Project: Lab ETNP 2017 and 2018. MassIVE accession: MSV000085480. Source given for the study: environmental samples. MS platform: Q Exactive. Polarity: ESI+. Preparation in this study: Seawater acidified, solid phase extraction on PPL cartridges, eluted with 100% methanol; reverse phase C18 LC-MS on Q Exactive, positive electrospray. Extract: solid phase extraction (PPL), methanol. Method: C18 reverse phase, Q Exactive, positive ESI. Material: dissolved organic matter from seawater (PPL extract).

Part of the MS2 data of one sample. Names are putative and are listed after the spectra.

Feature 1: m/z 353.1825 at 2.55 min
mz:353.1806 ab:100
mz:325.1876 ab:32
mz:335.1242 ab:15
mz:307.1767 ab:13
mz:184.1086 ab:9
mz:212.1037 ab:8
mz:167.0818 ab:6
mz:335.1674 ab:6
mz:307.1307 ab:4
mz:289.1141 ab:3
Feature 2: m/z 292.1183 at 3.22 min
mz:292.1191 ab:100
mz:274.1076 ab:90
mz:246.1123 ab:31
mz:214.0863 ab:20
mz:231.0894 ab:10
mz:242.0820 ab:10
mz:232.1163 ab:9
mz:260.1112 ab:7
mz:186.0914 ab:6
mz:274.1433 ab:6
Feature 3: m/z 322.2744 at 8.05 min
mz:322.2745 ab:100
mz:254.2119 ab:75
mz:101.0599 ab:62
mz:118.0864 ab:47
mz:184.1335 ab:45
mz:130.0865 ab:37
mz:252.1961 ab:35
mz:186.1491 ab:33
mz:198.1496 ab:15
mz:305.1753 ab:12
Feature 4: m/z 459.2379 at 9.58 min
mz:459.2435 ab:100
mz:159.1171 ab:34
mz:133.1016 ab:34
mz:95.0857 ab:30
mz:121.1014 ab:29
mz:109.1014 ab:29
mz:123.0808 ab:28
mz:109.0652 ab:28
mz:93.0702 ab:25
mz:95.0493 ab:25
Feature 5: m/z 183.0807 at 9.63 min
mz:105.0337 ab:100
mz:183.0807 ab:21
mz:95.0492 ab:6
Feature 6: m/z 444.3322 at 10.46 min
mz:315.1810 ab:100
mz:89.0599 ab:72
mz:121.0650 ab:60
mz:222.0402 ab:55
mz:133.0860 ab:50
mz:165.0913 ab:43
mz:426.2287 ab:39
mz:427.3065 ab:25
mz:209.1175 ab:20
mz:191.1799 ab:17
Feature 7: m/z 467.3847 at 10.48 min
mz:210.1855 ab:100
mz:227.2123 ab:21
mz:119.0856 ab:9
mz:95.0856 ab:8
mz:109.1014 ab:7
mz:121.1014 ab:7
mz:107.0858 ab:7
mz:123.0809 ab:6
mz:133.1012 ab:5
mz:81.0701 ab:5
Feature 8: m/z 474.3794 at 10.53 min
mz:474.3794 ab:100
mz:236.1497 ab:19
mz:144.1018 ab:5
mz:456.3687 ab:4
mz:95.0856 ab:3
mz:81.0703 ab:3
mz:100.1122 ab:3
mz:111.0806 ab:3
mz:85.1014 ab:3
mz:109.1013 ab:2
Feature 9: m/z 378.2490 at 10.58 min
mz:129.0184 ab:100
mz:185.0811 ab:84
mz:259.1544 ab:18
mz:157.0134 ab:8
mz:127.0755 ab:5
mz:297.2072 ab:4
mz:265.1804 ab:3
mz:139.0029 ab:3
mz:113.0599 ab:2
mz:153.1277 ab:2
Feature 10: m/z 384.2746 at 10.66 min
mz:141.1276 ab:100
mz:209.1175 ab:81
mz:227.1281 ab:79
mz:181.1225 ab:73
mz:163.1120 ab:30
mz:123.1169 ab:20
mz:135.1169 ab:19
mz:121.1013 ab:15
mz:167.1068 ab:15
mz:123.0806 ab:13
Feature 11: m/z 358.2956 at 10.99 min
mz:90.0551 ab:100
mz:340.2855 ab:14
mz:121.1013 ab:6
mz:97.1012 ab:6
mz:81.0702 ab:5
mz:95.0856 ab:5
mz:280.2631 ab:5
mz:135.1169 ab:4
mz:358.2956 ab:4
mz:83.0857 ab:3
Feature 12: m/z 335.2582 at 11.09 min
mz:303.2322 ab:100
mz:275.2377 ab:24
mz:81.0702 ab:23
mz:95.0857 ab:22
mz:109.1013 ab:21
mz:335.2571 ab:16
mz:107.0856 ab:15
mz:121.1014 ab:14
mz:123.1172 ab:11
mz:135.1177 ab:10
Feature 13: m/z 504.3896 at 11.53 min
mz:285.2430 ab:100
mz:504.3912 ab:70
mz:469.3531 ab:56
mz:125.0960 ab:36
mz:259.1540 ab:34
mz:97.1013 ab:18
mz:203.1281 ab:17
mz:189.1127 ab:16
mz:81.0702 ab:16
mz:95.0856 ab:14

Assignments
1 (353.1825): The ion is C16H25N4O5+.
Fragment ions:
- 353.1806 C16H25N4O5+ (precursor)
- 325.1876 C15H25N4O4+ loss of CO
- 307.1767 C15H23N4O3+ loss of CH2O2
- 212.1037 C9H14N3O3+
- 184.1086 C8H14N3O2+
- 167.0818 C8H11N2O2+
2 (292.1183): The ion is C15H18NO5+. Confidence 1.00.
Fragment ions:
- 292.1191 C15H18NO5+ (precursor)
- 274.1076 C15H16NO4+ loss of H2O
- 246.1123 C14H16NO3+ loss of CH2O2
- 242.0820 C14H12NO3+ loss of CH6O2
- 231.0894 C13H13NO3+•
- 214.0863 C13H12NO2+ loss of C2H6O3
- 186.0914 C12H12NO+
3 (322.2744): C20H36NO2+; most likely C20H35NO2 as [M+H]+. No structure assigned.
Fragment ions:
- 322.2745 C20H36NO2+ (precursor)
- 254.2119 C15H28NO2+ loss of C5H8
- 252.1961 C15H26NO2+ loss of C5H10
- 198.1496 C11H20NO2+
- 186.1491 C10H20NO2+
- 184.1335 C10H18NO2+
- 130.0865 C6H12NO2+
- 118.0864 C5H12NO2+
- 101.0599 C5H9O2+
4 (459.2379): The ion is C26H35O7+.
Fragment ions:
- 459.2435 C26H35O7+ (precursor)
- 159.1171 C12H15+
- 133.1016 C10H13+
- 123.0808 C8H11O+
- 121.1014 C9H13+
- 109.1014 C8H13+
- 109.0652 C7H9O+
- 95.0857 C7H11+
- 95.0493 C6H7O+
- 93.0702 C7H9+
5 (183.0807): The ion is C13H11O+. Class: Benzene and substituted derivatives.
Fragment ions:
- 183.0807 C13H11O+ (precursor)
- 105.0337 C7H5O+ loss of C6H6
- 95.0492 C6H7O+ loss of C7H4
6 (444.3322): The ion is C24H46NO6+. Class: Benzene and substituted derivatives.
Fragment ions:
- 427.3065 C24H43O6+ loss of NH3
- 315.1810 C16H27O6+
- 209.1175 C12H17O3+
- 191.1799 C14H23+
- 165.0913 C10H13O2+
- 121.0650 C8H9O+
7 (467.3847): The ion is C27H51N2O4+.
Fragment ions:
- 227.2123 C13H27N2O+
- 210.1855 C13H24NO+
- 133.1012 C10H13+
- 123.0809 C8H11O+
- 121.1014 C9H13+
- 119.0856 C9H11+
- 109.1014 C8H13+
- 107.0858 C8H11+
- 95.0856 C7H11+
- 81.0701 C6H9+
8 (474.3794): Fragments are those of a lyso-DGTS or lyso-DGTA betaine lipid. Mass fits LDGTS 16:0, C26H51NO6, as [M+H]+.
Fragment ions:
- 474.3794 C26H52NO6+ (precursor)
- 456.3687 C26H50NO5+ loss of H2O
- 236.1497 C10H22NO5+
- 144.1018 C7H14NO2+
- 111.0806 C7H11O+
- 109.1013 C8H13+
- 100.1122 C6H14N+
- 95.0856 C7H11+
- 85.1014 C6H13+
- 81.0703 C6H9+
9 (378.2490): Neutral formula C18H32O7 ([M+NH4]+); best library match Tributyl citrate, SMILES CCCCOC(=O)CC(O)(CC(=O)OCCCC)C(=O)OCCCC.
Fragment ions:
- 259.1544 C13H23O5+
- 185.0811 C9H13O4+
- 157.0134 C6H5O5+
- 129.0184 C5H5O4+
10 (384.2746): The ion is C21H38NO5+.
Fragment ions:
- 227.1281 C12H19O4+
- 209.1175 C12H17O3+
- 181.1225 C11H17O2+
- 167.1068 C10H15O2+
- 163.1120 C11H15O+
- 141.1276 C9H17O+
- 135.1169 C10H15+
- 123.1169 C9H15+
- 123.0806 C8H11O+
- 121.1013 C9H13+
11 (358.2956): Level 3: related to the [M+H]+ ion of 2-(3-hydroxyheptadecanamido)acetic acid, CCCCCCCCCCCCCCC(O)CC(=O)NCC(=O)O, with +CH2 (+14.0157 Da). Formula C20H39NO4, [M+H]+. Probably one more CH2 (methylated form or homolog); the site is not known. The formula is firmer than the structure.
Fragment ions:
- 358.2956 C20H40NO4+ (precursor)
- 340.2855 C20H38NO3+ loss of H2O
- 280.2631 C18H34NO+ loss of C2H6O3
- 135.1169 C10H15+
- 121.1013 C9H13+
- 97.1012 C7H13+
- 95.0856 C7H11+
- 90.0551 C3H8NO2+
- 83.0857 C6H11+
- 81.0702 C6H9+
12 (335.2582): C21H35O3+; most likely C21H34O3 as [M+H]+. No structure assigned. Confidence 0.88.
Fragment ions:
- 335.2571 C21H35O3+ (precursor)
- 303.2322 C20H31O2+ loss of CH4O
- 275.2377 C19H31O+ loss of C2H4O2
- 135.1177 C10H15+
- 123.1172 C9H15+
- 121.1014 C9H13+
- 109.1013 C8H13+
- 107.0856 C8H11+
- 95.0857 C7H11+
- 81.0702 C6H9+
13 (504.3896): Ion formula probably C27H54NO7+.
Fragment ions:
- 504.3912 C27H54NO7+ (precursor)
- 469.3531 C27H49O6+ loss of H2O + NH3
- 285.2430 C17H33O3+
- 259.1540 C13H23O5+
- 203.1281 C10H19O4+
- 189.1127 C9H17O4+
- 125.0960 C8H13O+
- 97.1013 C7H13+
- 95.0856 C7H11+
- 81.0702 C6H9+
